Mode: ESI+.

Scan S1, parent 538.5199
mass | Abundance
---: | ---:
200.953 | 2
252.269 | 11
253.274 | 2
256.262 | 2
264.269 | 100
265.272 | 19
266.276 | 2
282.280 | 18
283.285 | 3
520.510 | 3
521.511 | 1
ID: Fragments are those of a ceramide. Mass fits Cer 18:1;O2/16:0, C34H67NO3, as [M+H]+. tR 11.3 min.
Assigned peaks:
- 252.269 = C17H34N+
- 264.269 = C18H34N+
- 282.280 = C18H36NO+

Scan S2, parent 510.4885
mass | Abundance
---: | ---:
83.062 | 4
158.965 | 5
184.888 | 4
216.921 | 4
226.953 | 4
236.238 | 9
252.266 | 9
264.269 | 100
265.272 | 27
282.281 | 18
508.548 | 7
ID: Head-group and chain ions give ceramide: Cer 18:1;O2/14:0, C32H63NO3, [M+H]+. tR 10.6 min.
Assigned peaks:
- 236.238 = C16H30N+
- 264.269 = C18H34N+
- 282.281 = C18H36NO+

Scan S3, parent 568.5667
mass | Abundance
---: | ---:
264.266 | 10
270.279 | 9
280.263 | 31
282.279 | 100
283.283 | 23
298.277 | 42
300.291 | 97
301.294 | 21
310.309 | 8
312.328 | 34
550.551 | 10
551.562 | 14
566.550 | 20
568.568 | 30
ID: The ion is C36H74NO3+. tR 9.8 min.
Assigned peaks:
- 270.279 = C17H36NO+
- 280.263 = C18H34NO+
- 282.279 = C18H36NO+
- 300.291 = C18H38NO2+
- 312.328 = C20H42NO+
- 568.568 = C36H74NO3+ precursor

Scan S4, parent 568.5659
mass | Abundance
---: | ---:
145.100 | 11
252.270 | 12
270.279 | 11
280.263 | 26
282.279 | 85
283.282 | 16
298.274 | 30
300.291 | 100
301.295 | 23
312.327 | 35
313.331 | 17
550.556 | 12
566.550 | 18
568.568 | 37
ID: The ion is C36H74NO3+. tR 9.8 min.
Assigned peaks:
- 252.270 = C17H34N+
- 270.279 = C17H36NO+
- 280.263 = C18H34NO+
- 282.279 = C18H36NO+
- 298.274 = C18H36NO2+
- 300.291 = C18H38NO2+
- 312.327 = C20H42NO+
- 550.556 = C36H72NO2+ loss of H2O
- 568.568 = C36H74NO3+ precursor

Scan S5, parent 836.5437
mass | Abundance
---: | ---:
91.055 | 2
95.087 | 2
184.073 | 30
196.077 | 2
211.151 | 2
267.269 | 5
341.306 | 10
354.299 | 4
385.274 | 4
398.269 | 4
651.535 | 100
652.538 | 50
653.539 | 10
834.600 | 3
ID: Lipid: PS 40:6 (C46H78NO10P, [M+H]+). tR 9.3 min.
Assigned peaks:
- 267.269 = C18H35O+
- 341.306 = C21H41O3+
- 385.274 = C25H37O3+

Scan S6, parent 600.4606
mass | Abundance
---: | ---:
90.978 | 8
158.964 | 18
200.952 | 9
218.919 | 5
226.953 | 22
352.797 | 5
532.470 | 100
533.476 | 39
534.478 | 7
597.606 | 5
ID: No confident match or formula. tR 10.6 min.

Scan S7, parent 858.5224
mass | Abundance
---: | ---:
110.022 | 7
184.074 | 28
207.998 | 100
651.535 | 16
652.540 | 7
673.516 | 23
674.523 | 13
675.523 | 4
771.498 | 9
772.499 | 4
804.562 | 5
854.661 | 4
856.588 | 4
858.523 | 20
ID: C46H78NNaO10P+; most likely C46H78NO10P as [M+Na]+. No structure assigned. Class: Glycerophospholipids. tR 9.4 min.
Assigned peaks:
- 110.022 = C3H5NNaO2+
- 207.998 = C3H8NNaO6P+
- 858.523 = C46H78NNaO10P+ precursor

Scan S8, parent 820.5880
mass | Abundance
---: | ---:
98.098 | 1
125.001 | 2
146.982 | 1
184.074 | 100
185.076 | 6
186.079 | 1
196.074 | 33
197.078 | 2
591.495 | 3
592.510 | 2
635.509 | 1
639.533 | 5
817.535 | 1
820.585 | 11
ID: Precursor ion composition C47H83NO8P+; no structure assigned. tR 9.5 min.
Assigned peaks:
- 184.074 = C5H15NO4P+
- 196.074 = C6H15NO4P+
- 820.585 = C47H83NO8P+ precursor

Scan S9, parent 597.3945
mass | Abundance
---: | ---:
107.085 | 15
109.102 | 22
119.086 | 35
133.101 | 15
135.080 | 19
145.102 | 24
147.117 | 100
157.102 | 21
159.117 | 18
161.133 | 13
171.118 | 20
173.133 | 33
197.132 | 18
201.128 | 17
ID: The ion is C40H53O4+. Class: Prenol lipids. tR 9.5 min.
Assigned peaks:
- 107.085 = C8H11+
- 109.102 = C8H13+
- 119.086 = C9H11+
- 133.101 = C10H13+
- 135.080 = C9H11O+
- 145.102 = C11H13+
- 147.117 = C11H15+
- 157.102 = C12H13+
- 159.117 = C12H15+
- 161.133 = C12H17+
- 173.133 = C13H17+
- 197.132 = C15H17+
- 201.128 = C14H17O+

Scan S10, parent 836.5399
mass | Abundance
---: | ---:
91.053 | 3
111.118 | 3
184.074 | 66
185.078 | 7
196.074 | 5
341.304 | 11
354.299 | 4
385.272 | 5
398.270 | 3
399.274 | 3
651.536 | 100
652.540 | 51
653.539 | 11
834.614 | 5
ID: PS 40:6, C46H78NO10P, [M+H]+; phosphatidylserine by its class-specific fragments. tR 9.1 min.
Assigned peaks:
- 196.074 = C6H15NO4P+
- 341.304 = C21H41O3+
- 385.272 = C18H42O6P+

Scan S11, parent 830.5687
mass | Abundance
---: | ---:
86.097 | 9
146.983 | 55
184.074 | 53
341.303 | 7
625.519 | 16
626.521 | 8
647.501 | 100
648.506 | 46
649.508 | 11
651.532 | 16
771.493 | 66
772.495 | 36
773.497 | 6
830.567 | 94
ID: Lipid PC 38:5 (C46H82NO8P, [M+Na]+); chains and positions are not fixed. tR 9.5 min.
Assigned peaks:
- 86.097 = C5H12N+
- 146.983 = C2H5NaO4P+
- 771.493 = C43H73NaO8P+ loss of C3H9N
- 830.567 = C46H82NNaO8P+ precursor

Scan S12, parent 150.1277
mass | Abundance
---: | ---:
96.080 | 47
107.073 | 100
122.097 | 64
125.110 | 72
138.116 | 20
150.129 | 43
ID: The ion is C10H16N+. tR 12.0 min.
Assigned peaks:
- 107.073 = C7H9N+•
- 122.097 = C8H12N+ loss of C2H4
- 150.129 = C10H16N+ precursor

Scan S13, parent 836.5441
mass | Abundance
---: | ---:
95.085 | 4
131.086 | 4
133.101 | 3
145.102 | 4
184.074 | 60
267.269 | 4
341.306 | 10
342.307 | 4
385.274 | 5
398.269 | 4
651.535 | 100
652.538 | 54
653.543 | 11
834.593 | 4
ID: phosphatidylserine; PS 40:6; C46H78NO10P; [M+H]+. tR 9.8 min.
Assigned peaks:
- 267.269 = C18H35O+
- 341.306 = C21H41O3+

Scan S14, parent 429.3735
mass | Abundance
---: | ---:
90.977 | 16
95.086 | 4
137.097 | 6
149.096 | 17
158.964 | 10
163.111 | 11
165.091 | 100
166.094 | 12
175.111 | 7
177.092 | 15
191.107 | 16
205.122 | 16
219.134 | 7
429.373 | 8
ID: The ion is C29H49O2+. Class: Prenol lipids. tR 10.6 min.
Candidates, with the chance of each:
- Cc1c(C)c2c(c(C)c1O)C=CC(C)(CCCC(C)CCCC(C)CCCC(C)C)O2 as [M+H]+: 0.12
- Tocopherylquinone, CC1=C(C)C(=O)C(CCC(C)(O)CCCC(C)CCCC(C)CCCC(C)C)=C(C)C1=O as [M+H-H2O]+: 0.09
- Cc1c(C)c2c(c(C)c1O)CCC(C)(CCCC(C)CCCC(C)CCCC(C)(C)O)O2 as [M+H-H2O]+: 0.04
- 13-hydroxy-alpha-tocopherol, Cc1c(C)c2c(c(C)c1O)CCC(C)(CCCC(C)CCCC(C)CCCC(C)CO)O2 as [M+H-H2O]+: 0.03
- something else: 0.72
Assigned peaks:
- 95.086 = C7H11+
- 137.097 = C9H13O+
- 149.096 = C10H13O+
- 163.111 = C11H15O+
- 165.091 = C10H13O2+
- 191.107 = C12H15O2+
- 205.122 = C13H17O2+
- 429.373 = C29H49O2+ precursor

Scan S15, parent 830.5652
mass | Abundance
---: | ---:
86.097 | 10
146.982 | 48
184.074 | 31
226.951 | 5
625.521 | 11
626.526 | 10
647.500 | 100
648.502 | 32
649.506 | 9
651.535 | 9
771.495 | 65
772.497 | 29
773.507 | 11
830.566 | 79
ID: Lipid PC 38:5 (C46H82NO8P, [M+Na]+); chains and positions are not fixed. tR 10.0 min.
Assigned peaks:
- 86.097 = C5H12N+
- 146.982 = C2H5NaO4P+
- 771.495 = C43H73NaO8P+ loss of C3H9N
- 773.507 = C43H75NaO8P+ loss of C3H7N
- 830.566 = C46H82NNaO8P+ precursor

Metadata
Organism or sample type: Kyphosus
Acquired on: maXis
Material: gut digesta
Extract: 50% MeOH/H2O
Method: polar C18, ESI positive, DDA, maXis HD
Gut section: midgut 1
Data set: Fishgut Samples from Kona June 2019
